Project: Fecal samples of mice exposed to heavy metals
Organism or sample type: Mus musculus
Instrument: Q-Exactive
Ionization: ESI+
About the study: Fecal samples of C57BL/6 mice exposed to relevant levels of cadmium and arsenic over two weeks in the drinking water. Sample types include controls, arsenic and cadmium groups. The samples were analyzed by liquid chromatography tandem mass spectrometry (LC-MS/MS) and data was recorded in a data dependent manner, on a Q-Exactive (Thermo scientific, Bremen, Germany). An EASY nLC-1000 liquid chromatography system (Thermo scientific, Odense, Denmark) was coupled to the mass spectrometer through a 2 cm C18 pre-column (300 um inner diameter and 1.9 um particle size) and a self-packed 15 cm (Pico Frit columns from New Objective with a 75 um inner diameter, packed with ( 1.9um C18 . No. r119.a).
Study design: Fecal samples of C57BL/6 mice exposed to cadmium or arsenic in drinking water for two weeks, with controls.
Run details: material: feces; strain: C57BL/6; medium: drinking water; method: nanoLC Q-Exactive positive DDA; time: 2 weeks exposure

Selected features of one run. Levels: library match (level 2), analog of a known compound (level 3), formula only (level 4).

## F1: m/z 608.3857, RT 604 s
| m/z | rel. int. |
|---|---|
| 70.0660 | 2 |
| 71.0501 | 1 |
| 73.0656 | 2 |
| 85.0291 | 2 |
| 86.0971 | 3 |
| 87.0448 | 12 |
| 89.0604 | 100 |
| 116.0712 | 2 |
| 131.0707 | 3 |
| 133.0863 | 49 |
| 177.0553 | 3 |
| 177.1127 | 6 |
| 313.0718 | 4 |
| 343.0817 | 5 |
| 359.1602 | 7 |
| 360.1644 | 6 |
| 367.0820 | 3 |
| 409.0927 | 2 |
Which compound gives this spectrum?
C26H54O14, seen as [M+NH4]+; assigned to HO-PEG13-OH, OCCOCCOCCOCCOCCOCCOCCOCCOCCOCCOCCOCCOCCO. Class: Organooxygen compounds. Confidence 0.95.
Peaks:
177.1127: C8H17O4+ from *CCOCCOCCOCCO
133.0863: C6H13O3+ from *CCOCCOCCO
89.0604: C4H9O2+ from *CCOCCO
87.0448: C4H7O2+
Possible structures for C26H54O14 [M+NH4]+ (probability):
0.95 HO-PEG13-OH, OCCOCCOCCOCCOCCOCCOCCOCCOCCOCCOCCOCCOCCO
0.05 none of these

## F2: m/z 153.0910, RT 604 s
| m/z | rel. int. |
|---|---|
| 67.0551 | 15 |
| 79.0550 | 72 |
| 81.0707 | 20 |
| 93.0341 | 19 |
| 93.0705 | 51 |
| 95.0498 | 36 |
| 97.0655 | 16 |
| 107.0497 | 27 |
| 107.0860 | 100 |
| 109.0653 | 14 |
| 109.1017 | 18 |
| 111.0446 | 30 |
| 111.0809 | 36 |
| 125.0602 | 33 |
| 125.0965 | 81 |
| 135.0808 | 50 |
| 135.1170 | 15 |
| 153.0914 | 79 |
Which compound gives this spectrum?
The ion is C9H13O2+. May be an in-source fragment. Confidence 1.00.
Peaks:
153.0914: C9H13O2+ (precursor)
135.0808: C9H11O+
125.0965: C8H13O+
125.0602: C7H9O2+
111.0809: C7H11O+
111.0446: C6H7O2+
109.1017: C8H13+
109.0653: C7H9O+
107.0860: C8H11+
107.0497: C7H7O+
97.0655: C6H9O+
95.0498: C6H7O+
93.0705: C7H9+
93.0341: C6H5O+
81.0707: C6H9+
79.0550: C6H7+
67.0551: C5H7+

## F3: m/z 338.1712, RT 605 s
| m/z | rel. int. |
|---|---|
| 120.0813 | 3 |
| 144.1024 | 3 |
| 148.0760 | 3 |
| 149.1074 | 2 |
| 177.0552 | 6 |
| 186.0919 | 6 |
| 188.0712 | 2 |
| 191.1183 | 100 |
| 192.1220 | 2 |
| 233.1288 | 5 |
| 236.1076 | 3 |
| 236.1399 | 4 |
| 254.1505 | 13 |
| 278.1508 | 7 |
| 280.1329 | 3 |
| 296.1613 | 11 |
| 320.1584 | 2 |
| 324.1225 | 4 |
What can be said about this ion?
The ion is C16H24N3O5+. Class: Carboxylic acids and derivatives. Confidence 0.94.
Peaks:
296.1613: C14H22N3O4+
278.1508: C14H20N3O3+
254.1505: C12H20N3O3+
233.1288: C13H17N2O2+
191.1183: C11H15N2O+
186.0919: C12H12NO+
177.0552: C10H9O3+

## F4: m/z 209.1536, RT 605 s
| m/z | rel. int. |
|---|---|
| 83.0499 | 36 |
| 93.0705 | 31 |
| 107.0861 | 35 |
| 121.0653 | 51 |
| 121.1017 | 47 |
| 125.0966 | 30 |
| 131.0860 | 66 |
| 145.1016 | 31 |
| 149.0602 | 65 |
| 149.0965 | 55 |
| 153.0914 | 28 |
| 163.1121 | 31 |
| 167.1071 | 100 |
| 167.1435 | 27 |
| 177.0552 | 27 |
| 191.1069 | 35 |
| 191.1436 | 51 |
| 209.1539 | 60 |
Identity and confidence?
The ion is C13H21O2+. Confidence 0.99.
Peaks:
209.1539: C13H21O2+ (precursor)
191.1436: C13H19O+
167.1435: C11H19O+
167.1071: C10H15O2+
163.1121: C11H15O+
153.0914: C9H13O2+
149.0965: C10H13O+
145.1016: C11H13+
131.0860: C10H11+
125.0966: C8H13O+
121.1017: C9H13+
121.0653: C8H9O+
107.0861: C8H11+
93.0705: C7H9+
83.0499: C5H7O+

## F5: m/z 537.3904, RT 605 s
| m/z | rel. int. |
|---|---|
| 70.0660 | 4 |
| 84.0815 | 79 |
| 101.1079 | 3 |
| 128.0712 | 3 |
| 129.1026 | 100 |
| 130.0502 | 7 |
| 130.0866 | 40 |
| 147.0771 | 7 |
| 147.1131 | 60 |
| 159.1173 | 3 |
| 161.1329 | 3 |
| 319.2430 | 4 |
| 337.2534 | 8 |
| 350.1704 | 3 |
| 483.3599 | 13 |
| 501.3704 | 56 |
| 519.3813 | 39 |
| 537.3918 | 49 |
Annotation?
Ion C30H53N2O6+, likely [M+H]+ of C30H52N2O6; structure open. Class: Steroids and steroid derivatives. Confidence 0.96.
Peaks:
537.3918: C30H53N2O6+ (precursor)
519.3813: C30H51N2O5+
501.3704: C30H49N2O4+
483.3599: C30H47N2O3+
147.1131: C6H15N2O2+
147.0771: C5H11N2O3+
130.0866: C6H12NO2+
130.0502: C5H8NO3+
129.1026: C6H13N2O+
84.0815: C5H10N+
Possible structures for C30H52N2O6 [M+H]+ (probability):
0.07 Lys-bMCA, CC(CCC(=O)NC(CCCCN)C(=O)O)C1CCC2C3C(O)C(O)C4CC(O)CCC4(C)C3CCC12C (in silico)
0.05 Lys-CA, CC(CCC(=O)NC(CCCCN)C(=O)O)C1CCC2C3C(O)CC4CC(O)CCC4(C)C3CC(O)C12C
0.88 none of these

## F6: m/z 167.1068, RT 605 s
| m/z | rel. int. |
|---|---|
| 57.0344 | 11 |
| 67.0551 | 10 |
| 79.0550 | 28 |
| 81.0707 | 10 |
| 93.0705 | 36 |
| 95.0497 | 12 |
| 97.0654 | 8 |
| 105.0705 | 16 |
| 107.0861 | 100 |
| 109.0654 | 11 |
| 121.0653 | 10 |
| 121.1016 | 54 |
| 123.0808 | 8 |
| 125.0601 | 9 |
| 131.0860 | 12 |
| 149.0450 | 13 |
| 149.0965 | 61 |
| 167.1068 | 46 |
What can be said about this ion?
The ion is C10H15O2+. Confidence 1.00. Co-elutes with F4, which gives this ion as a fragment: possibly formed in the source.
Peaks:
167.1068: C10H15O2+ (precursor)
149.0965: C10H13O+
131.0860: C10H11+
125.0601: C7H9O2+
123.0808: C8H11O+
121.1016: C9H13+
121.0653: C8H9O+
109.0654: C7H9O+
107.0861: C8H11+
105.0705: C8H9+
97.0654: C6H9O+
95.0497: C6H7O+
93.0705: C7H9+
81.0707: C6H9+
79.0550: C6H7+
67.0551: C5H7+
57.0344: C3H5O+

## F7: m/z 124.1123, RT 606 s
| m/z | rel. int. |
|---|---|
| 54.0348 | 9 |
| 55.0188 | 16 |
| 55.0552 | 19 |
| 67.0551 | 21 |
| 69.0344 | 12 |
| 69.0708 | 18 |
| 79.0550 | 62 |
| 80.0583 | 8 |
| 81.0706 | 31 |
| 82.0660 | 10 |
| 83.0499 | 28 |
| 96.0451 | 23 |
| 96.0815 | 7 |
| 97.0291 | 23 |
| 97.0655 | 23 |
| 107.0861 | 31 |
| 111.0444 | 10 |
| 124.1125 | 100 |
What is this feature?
The ion is C8H14N+. Confidence 0.99.
Peaks:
124.1125: C8H14N+ (precursor)
107.0861: C8H11+
96.0815: C6H10N+
82.0660: C5H8N+
81.0706: C6H9+
79.0550: C6H7+
69.0708: C5H9+
67.0551: C5H7+
55.0552: C4H7+
54.0348: C3H4N+

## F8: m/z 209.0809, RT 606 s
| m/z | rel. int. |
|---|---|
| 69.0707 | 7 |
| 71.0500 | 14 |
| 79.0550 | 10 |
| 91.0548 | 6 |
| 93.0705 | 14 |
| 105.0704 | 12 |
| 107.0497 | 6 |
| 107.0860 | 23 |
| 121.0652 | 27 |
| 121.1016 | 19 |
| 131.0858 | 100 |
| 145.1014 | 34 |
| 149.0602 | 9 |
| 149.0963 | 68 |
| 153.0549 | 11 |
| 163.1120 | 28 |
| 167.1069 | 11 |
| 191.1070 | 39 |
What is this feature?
The ion is C11H13O4+. Confidence 1.00.
Peaks:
153.0549: C8H9O3+
149.0602: C9H9O2+
131.0858: C10H11+
121.1016: C9H13+
121.0652: C8H9O+
107.0860: C8H11+
107.0497: C7H7O+
105.0704: C8H9+
93.0705: C7H9+
91.0548: C7H7+
79.0550: C6H7+
71.0500: C4H7O+
69.0707: C5H9+

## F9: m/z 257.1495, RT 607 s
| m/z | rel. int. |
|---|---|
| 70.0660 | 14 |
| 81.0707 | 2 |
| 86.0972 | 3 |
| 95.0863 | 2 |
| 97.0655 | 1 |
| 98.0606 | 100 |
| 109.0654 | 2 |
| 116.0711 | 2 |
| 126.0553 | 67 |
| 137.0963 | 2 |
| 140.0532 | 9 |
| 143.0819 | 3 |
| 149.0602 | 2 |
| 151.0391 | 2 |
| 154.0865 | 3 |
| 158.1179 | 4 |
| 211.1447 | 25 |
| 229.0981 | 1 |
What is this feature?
Ion C12H21N2O4+, likely [M+H]+ of C12H20N2O4; structure open. Class: Carboxylic acids and derivatives. Confidence 0.89.
Peaks:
211.1447: C11H19N2O2+
158.1179: C8H16NO2+
126.0553: C6H8NO2+
98.0606: C5H8NO+
70.0660: C4H8N+
Possible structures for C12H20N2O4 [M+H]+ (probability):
0.16 CCC(C)C(NC(=O)CN1CCCC1=O)C(=O)O
0.12 CCC(C)C(NC(=O)C1CCCN1C=O)C(=O)O (in silico)
0.72 none of these

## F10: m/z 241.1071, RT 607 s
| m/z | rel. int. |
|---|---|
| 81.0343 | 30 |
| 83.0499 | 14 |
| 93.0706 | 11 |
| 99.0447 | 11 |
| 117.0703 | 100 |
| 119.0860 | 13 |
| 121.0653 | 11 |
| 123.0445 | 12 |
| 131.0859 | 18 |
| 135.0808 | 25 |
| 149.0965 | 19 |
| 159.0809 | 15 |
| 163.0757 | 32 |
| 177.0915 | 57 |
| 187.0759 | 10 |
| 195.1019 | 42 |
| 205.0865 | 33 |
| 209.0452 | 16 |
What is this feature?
Ion C12H17O5+, likely [M+H]+ of C12H16O5; structure open. Confidence 0.93.
Peaks:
205.0865: C12H13O3+
195.1019: C11H15O3+
187.0759: C12H11O2+
177.0915: C11H13O2+
163.0757: C10H11O2+
159.0809: C11H11O+
149.0965: C10H13O+
135.0808: C9H11O+
131.0859: C10H11+
123.0445: C7H7O2+
121.0653: C8H9O+
119.0860: C9H11+
117.0703: C9H9+
99.0447: C5H7O2+
93.0706: C7H9+
83.0499: C5H7O+
81.0343: C5H5O+

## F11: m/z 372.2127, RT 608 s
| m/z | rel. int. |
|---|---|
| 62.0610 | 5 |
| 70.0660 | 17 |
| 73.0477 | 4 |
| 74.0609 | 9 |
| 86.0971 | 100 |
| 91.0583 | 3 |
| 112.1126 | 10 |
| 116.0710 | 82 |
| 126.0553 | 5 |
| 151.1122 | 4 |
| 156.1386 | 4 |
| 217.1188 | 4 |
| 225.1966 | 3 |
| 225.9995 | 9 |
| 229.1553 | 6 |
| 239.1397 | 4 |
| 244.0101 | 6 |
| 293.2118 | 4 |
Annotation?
Ion C17H30N3O6+, likely [M+H]+ of C17H29N3O6; structure open. Class: Carboxylic acids and derivatives. Confidence 0.93.
Peaks:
229.1553: C11H21N2O3+
217.1188: C9H17N2O4+
151.1122: C10H15O+
126.0553: C6H8NO2+
116.0710: C5H10NO2+
112.1126: C7H14N+
86.0971: C5H12N+
74.0609: C3H8NO+
70.0660: C4H8N+
62.0610: C2H8NO+

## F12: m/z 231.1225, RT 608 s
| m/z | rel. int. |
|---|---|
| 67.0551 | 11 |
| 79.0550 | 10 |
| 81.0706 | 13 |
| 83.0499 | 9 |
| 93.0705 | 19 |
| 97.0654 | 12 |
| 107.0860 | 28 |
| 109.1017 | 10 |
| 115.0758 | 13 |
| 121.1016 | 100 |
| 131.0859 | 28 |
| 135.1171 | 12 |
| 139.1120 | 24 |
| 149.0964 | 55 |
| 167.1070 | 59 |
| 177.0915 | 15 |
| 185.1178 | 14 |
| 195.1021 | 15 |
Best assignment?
Ion C11H19O5+, likely [M+H]+ of C11H18O5; structure open. Confidence 0.74.
Peaks:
195.1021: C11H15O3+
185.1178: C10H17O3+
177.0915: C11H13O2+
167.1070: C10H15O2+
149.0964: C10H13O+
139.1120: C9H15O+
135.1171: C10H15+
131.0859: C10H11+
121.1016: C9H13+
115.0758: C6H11O2+
109.1017: C8H13+
107.0860: C8H11+
97.0654: C6H9O+
93.0705: C7H9+
83.0499: C5H7O+
81.0706: C6H9+
79.0550: C6H7+
67.0551: C5H7+

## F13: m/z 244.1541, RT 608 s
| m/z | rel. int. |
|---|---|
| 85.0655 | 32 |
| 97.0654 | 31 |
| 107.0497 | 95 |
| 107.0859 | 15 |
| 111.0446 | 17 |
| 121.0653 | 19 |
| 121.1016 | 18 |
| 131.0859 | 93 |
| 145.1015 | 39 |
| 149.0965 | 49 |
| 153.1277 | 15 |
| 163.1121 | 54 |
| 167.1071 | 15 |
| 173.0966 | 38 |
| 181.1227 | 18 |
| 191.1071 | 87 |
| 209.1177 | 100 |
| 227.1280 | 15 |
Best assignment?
The ion is C12H22NO4+. Class: Fatty Acyls. Confidence 1.00.
Peaks:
227.1280: C12H19O4+
209.1177: C12H17O3+
191.1071: C12H15O2+
181.1227: C11H17O2+
173.0966: C12H13O+
167.1071: C10H15O2+
163.1121: C11H15O+
153.1277: C10H17O+
149.0965: C10H13O+
145.1015: C11H13+
131.0859: C10H11+
121.1016: C9H13+
121.0653: C8H9O+
111.0446: C6H7O2+
107.0859: C8H11+
107.0497: C7H7O+
97.0654: C6H9O+
85.0655: C5H9O+

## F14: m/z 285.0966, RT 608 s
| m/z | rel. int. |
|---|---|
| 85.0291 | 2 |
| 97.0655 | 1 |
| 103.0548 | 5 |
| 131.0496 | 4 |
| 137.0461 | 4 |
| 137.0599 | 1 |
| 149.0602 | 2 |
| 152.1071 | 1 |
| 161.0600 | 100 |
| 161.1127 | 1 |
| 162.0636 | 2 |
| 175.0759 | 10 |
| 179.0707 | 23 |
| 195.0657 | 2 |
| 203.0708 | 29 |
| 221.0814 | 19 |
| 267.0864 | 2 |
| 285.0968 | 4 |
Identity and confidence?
The ion is C13H17O7+. Confidence 0.96.
Peaks:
285.0968: C13H17O7+ (precursor)
221.0814: C12H13O4+
203.0708: C12H11O3+
179.0707: C10H11O3+
175.0759: C11H11O2+
161.0600: C10H9O2+
131.0496: C9H7O+
103.0548: C8H7+

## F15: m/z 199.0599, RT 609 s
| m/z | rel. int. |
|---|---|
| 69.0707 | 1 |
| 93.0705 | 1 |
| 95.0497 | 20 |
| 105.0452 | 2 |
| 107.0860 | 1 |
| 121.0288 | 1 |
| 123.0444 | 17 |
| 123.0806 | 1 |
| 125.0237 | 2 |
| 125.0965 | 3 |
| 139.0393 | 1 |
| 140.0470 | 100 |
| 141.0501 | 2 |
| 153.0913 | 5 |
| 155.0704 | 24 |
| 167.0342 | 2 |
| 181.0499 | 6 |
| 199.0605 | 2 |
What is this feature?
Level 2: Syringic acid | C9H10O5 | [M+H]+ | COc1cc(C(=O)O)cc(OC)c1O. Compound class: Benzenoids / Benzene and substituted derivatives.
Peaks:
199.0605: C9H11O5+ (precursor)
181.0499: C9H9O4+
167.0342: C8H7O4+
155.0704: C8H11O3+
140.0470: C7H8O3+•
139.0393: C7H7O3+
125.0237: C6H5O3+
123.0444: C7H7O2+
121.0288: C7H5O2+
95.0497: C6H7O+

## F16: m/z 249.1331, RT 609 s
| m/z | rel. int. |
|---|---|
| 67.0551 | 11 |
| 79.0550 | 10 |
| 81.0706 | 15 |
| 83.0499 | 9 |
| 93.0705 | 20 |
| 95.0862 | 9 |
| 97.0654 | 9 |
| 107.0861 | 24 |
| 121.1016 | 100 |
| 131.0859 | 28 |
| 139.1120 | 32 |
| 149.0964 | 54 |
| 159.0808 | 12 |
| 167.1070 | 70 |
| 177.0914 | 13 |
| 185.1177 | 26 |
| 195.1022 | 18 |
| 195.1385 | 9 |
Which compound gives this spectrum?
Ion C11H21O6+, likely [M+H]+ of C11H20O6; structure open. Confidence 0.81.
Peaks:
195.1022: C11H15O3+
185.1177: C10H17O3+
177.0914: C11H13O2+
167.1070: C10H15O2+
159.0808: C11H11O+
149.0964: C10H13O+
139.1120: C9H15O+
131.0859: C10H11+
121.1016: C9H13+
107.0861: C8H11+
97.0654: C6H9O+
95.0862: C7H11+
93.0705: C7H9+
83.0499: C5H7O+
81.0706: C6H9+
79.0550: C6H7+
67.0551: C5H7+
Possible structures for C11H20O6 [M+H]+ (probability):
0.42 2,3-dihydroxyundecanedioic acid, O=C(O)CCCCCCCC(O)C(O)C(=O)O
0.58 none of these

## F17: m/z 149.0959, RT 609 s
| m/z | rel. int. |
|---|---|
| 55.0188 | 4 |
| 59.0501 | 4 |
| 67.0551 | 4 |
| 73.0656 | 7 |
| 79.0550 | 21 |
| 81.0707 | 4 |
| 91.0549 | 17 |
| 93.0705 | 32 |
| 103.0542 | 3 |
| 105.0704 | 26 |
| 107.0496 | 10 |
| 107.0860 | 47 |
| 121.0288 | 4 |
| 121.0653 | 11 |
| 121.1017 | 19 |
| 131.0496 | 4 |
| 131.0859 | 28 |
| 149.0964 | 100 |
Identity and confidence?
The ion is C10H13O+. May be an in-source fragment. Confidence 1.00. May be an in-source fragment of F12.
Peaks:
149.0964: C10H13O+ (precursor)
131.0859: C10H11+
121.1017: C9H13+
121.0653: C8H9O+
107.0860: C8H11+
107.0496: C7H7O+
105.0704: C8H9+
103.0542: C8H7+
93.0705: C7H9+
91.0549: C7H7+
81.0707: C6H9+
79.0550: C6H7+
73.0656: C4H9O+
67.0551: C5H7+
59.0501: C3H7O+
55.0188: C3H3O+

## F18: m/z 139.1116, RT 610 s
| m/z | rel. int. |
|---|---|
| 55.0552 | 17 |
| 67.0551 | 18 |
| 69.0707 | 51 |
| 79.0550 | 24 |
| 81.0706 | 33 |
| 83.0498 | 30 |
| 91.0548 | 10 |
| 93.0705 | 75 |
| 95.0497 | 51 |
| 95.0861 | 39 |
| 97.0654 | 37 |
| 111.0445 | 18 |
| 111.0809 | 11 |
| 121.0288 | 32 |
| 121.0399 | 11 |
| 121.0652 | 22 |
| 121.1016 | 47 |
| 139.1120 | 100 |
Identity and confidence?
The ion is C9H15O+. Confidence 1.00.
Peaks:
139.1120: C9H15O+ (precursor)
121.1016: C9H13+
111.0809: C7H11O+
97.0654: C6H9O+
95.0861: C7H11+
95.0497: C6H7O+
93.0705: C7H9+
91.0548: C7H7+
83.0498: C5H7O+
81.0706: C6H9+
79.0550: C6H7+
69.0707: C5H9+
67.0551: C5H7+
55.0552: C4H7+

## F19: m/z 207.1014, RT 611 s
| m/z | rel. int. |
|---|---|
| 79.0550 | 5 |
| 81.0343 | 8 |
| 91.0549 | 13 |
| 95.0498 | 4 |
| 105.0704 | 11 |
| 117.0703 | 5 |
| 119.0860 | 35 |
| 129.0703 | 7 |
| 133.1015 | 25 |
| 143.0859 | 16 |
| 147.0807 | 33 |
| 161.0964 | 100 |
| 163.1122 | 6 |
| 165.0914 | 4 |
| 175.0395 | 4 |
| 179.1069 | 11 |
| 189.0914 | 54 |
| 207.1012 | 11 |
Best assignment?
The ion is C12H15O3+. Confidence 1.00.
Peaks:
207.1012: C12H15O3+ (precursor)
189.0914: C12H13O2+
179.1069: C11H15O2+
163.1122: C11H15O+
161.0964: C11H13O+
147.0807: C10H11O+
143.0859: C11H11+
133.1015: C10H13+
129.0703: C10H9+
119.0860: C9H11+
117.0703: C9H9+
105.0704: C8H9+
95.0498: C6H7O+
91.0549: C7H7+
81.0343: C5H5O+
79.0550: C6H7+

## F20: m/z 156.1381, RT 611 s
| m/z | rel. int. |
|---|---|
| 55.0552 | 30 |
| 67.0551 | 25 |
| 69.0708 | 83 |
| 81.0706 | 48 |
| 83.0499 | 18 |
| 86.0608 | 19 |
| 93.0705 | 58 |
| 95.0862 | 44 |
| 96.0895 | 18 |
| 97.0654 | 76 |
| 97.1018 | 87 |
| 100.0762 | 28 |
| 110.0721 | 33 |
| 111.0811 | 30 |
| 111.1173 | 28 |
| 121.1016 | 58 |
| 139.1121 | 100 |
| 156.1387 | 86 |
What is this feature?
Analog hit: Allyl hexanoate | C=CCOC(=O)CCCCC | [M+H]+ | delta -0.9840 | +HN -O. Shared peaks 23, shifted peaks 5. Ion C9H18NO+, neutral C9H17NO. Most simply O replaced by NH (such as acid to amide), position undetermined. The formula is firmer than the structure.
Peaks:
156.1387: C9H18NO+ (precursor)
139.1121: C9H15O+
121.1016: C9H13+
111.1173: C8H15+
111.0811: C7H11O+
100.0762: C5H10NO+
97.1018: C7H13+
97.0654: C6H9O+
95.0862: C7H11+
93.0705: C7H9+
86.0608: C4H8NO+
83.0499: C5H7O+
81.0706: C6H9+
69.0708: C5H9+
67.0551: C5H7+
55.0552: C4H7+

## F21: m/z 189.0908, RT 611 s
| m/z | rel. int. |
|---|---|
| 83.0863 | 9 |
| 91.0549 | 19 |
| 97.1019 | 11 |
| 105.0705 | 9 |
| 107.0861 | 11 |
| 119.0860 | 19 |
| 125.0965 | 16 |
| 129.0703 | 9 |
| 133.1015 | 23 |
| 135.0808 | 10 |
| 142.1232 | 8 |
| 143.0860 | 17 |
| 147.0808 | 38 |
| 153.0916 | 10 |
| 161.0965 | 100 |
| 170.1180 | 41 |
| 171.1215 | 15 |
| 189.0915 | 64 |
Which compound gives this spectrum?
The ion is C12H13O2+. Confidence 1.00.
Peaks:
189.0915: C12H13O2+ (precursor)
161.0965: C11H13O+
147.0808: C10H11O+
143.0860: C11H11+
135.0808: C9H11O+
133.1015: C10H13+
129.0703: C10H9+
119.0860: C9H11+
107.0861: C8H11+
105.0705: C8H9+
91.0549: C7H7+
Possible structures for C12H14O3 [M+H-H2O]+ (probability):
0.09 7-(5-oxocyclopenten-1-yl)hept-5-ynoic acid, O=C(O)CCCC#CCC1=CCCC1=O
0.91 none of these

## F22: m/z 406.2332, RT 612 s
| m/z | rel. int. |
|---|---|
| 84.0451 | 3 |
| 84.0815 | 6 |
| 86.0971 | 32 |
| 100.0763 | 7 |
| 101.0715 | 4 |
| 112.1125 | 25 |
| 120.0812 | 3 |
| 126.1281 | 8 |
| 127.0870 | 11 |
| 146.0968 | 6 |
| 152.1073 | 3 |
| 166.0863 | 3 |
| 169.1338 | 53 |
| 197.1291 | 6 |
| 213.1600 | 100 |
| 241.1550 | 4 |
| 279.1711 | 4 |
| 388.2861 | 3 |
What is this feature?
Ion C21H32N3O5+, likely [M+H]+ of C21H31N3O5; structure open. Confidence 0.95.
Peaks:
279.1711: C15H23N2O3+
213.1600: C11H21N2O2+
197.1291: C10H17N2O2+
169.1338: C9H17N2O+
146.0968: C10H12N+
127.0870: C6H11N2O+
126.1281: C8H16N+
112.1125: C7H14N+
100.0763: C5H10NO+
86.0971: C5H12N+
84.0815: C5H10N+

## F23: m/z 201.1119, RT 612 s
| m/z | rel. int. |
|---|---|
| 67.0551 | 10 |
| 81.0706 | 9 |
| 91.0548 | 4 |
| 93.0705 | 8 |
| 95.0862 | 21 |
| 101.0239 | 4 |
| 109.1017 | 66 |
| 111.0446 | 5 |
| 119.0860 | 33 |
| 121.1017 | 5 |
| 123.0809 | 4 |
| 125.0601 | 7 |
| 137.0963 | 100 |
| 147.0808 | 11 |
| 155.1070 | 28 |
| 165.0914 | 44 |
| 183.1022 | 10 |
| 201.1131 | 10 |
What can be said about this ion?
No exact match. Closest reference: Azelaic acid, O=C(O)CCCCCCCC(=O)O ([M+H]+ 189.1121), shifted by +12.0000 (+C). (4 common, 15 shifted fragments) Ion C10H17O4+, neutral C10H16O4. The formula is firmer than the structure.
Peaks:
201.1131: C10H17O4+ (precursor)
183.1022: C10H15O3+
165.0914: C10H13O2+
155.1070: C9H15O2+
147.0808: C10H11O+
137.0963: C9H13O+
123.0809: C8H11O+
121.1017: C9H13+
119.0860: C9H11+
109.1017: C8H13+
95.0862: C7H11+
93.0705: C7H9+
91.0548: C7H7+
81.0706: C6H9+
67.0551: C5H7+

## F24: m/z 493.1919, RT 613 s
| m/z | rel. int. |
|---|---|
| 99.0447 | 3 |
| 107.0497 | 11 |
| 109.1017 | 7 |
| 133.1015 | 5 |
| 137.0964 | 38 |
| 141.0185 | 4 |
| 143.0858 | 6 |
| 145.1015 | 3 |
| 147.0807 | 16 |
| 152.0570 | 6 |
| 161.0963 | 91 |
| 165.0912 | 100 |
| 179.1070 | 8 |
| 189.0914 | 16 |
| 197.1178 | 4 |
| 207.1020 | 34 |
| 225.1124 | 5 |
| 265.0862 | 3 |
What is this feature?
The ion is C21H33O13+. Confidence 0.93.
Peaks:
225.1124: C12H17O4+
207.1020: C12H15O3+
189.0914: C12H13O2+
179.1070: C11H15O2+
165.0912: C10H13O2+
161.0963: C11H13O+
147.0807: C10H11O+
143.0858: C11H11+
141.0185: C6H5O4+
137.0964: C9H13O+
133.1015: C10H13+
109.1017: C8H13+
107.0497: C7H7O+

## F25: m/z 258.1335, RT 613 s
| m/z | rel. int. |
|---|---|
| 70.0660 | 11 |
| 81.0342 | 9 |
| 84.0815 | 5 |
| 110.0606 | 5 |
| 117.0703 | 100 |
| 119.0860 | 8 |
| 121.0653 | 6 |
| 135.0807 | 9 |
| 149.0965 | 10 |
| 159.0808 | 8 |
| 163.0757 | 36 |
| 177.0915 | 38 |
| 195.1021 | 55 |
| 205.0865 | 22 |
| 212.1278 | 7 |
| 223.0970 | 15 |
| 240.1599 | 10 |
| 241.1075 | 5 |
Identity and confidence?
Ion C12H20NO5+, likely [M+NH4]+ of C12H16O5; structure open. Confidence 0.95.
Peaks:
241.1075: C12H17O5+
223.0970: C12H15O4+
212.1278: C11H18NO3+
205.0865: C12H13O3+
195.1021: C11H15O3+
177.0915: C11H13O2+
163.0757: C10H11O2+
159.0808: C11H11O+
149.0965: C10H13O+
135.0807: C9H11O+
121.0653: C8H9O+
119.0860: C9H11+
117.0703: C9H9+
81.0342: C5H5O+
Possible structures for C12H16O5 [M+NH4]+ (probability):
0.10 2-carboxyethyl-5-furanpentanoic acid, O=C(O)CCCCc1ccc(CCC(=O)O)o1
0.90 none of these

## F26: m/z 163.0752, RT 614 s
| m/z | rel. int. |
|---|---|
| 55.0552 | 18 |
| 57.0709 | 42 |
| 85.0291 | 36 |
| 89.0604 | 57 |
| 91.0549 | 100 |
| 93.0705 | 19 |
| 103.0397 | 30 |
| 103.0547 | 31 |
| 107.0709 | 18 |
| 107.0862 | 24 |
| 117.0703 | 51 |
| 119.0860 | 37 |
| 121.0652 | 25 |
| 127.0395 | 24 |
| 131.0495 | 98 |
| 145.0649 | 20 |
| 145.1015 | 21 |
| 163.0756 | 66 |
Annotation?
The ion is C10H11O2+. Confidence 0.98. Co-elutes with F25, which gives this ion as a fragment: possibly formed in the source.
Peaks:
163.0756: C10H11O2+ (precursor)
145.0649: C10H9O+
131.0495: C9H7O+
121.0652: C8H9O+
119.0860: C9H11+
117.0703: C9H9+
107.0862: C8H11+
103.0547: C8H7+
93.0705: C7H9+
91.0549: C7H7+
85.0291: C4H5O2+
55.0552: C4H7+

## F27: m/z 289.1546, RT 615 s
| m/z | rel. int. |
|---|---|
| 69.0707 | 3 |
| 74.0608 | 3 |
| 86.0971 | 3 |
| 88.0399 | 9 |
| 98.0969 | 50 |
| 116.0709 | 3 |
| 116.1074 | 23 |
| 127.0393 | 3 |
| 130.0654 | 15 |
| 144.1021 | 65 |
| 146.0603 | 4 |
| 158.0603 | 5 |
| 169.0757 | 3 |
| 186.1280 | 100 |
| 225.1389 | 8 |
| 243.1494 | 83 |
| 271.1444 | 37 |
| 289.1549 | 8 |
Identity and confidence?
Ion C16H21N2O3+, likely [M+H]+ of C16H20N2O3; structure open. Confidence 1.00.
Peaks:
289.1549: C16H21N2O3+ (precursor)
271.1444: C16H19N2O2+
243.1494: C15H19N2O+
225.1389: C15H17N2+
186.1280: C13H16N+
158.0603: C10H8NO+
144.1021: C7H14NO2+
130.0654: C9H8N+
116.1074: C6H14NO+
98.0969: C6H12N+
88.0399: C3H6NO2+
Possible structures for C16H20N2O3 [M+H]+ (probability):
0.15 CCC(C)C(NCC(=O)c1c[nH]c2ccccc12)C(=O)O (in silico)
0.85 none of these

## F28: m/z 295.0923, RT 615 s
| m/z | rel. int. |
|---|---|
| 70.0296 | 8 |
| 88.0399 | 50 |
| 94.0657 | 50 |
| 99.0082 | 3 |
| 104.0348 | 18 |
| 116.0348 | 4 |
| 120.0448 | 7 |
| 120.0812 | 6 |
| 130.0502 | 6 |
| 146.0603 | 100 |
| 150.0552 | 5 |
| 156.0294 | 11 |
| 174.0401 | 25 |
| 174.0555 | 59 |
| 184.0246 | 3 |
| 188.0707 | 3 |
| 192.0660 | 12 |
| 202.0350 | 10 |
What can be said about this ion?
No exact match. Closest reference: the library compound, CC(=O)NC(CC(=O)c1ccccc1N)C(=O)O ([M+H]+ 251.1026), shifted by +43.9898 (+CO2). (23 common, 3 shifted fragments) Formula C13H14N2O6, [M+H]+. Most simply a carboxyl group added, position undetermined. The formula is firmer than the structure.
Peaks:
202.0350: C7H8NO6+
192.0660: C10H10NO3+
174.0555: C10H8NO2+
174.0401: C6H8NO5+
150.0552: C8H8NO2+
146.0603: C9H8NO+
130.0502: C5H8NO3+
120.0448: C7H6NO+
116.0348: C4H6NO3+
104.0348: C3H6NO3+
99.0082: C4H3O3+
94.0657: C6H8N+
88.0399: C3H6NO2+
70.0296: C3H4NO+

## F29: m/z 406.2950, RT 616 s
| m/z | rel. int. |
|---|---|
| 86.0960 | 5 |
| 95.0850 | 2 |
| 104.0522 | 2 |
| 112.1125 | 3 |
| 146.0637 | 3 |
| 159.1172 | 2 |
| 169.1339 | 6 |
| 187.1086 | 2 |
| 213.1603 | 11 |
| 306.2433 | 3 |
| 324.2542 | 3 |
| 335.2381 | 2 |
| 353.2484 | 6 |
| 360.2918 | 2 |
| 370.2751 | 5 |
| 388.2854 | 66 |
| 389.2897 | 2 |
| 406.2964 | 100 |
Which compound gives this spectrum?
Tentative composition C24H40NO4+. Confidence 0.79.
Peaks:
406.2964: C24H40NO4+ (precursor)
388.2854: C24H38NO3+
370.2751: C24H36NO2+
353.2484: C24H33O2+
324.2542: C19H34NO3+
306.2433: C19H32NO2+
86.0960: C5H12N+
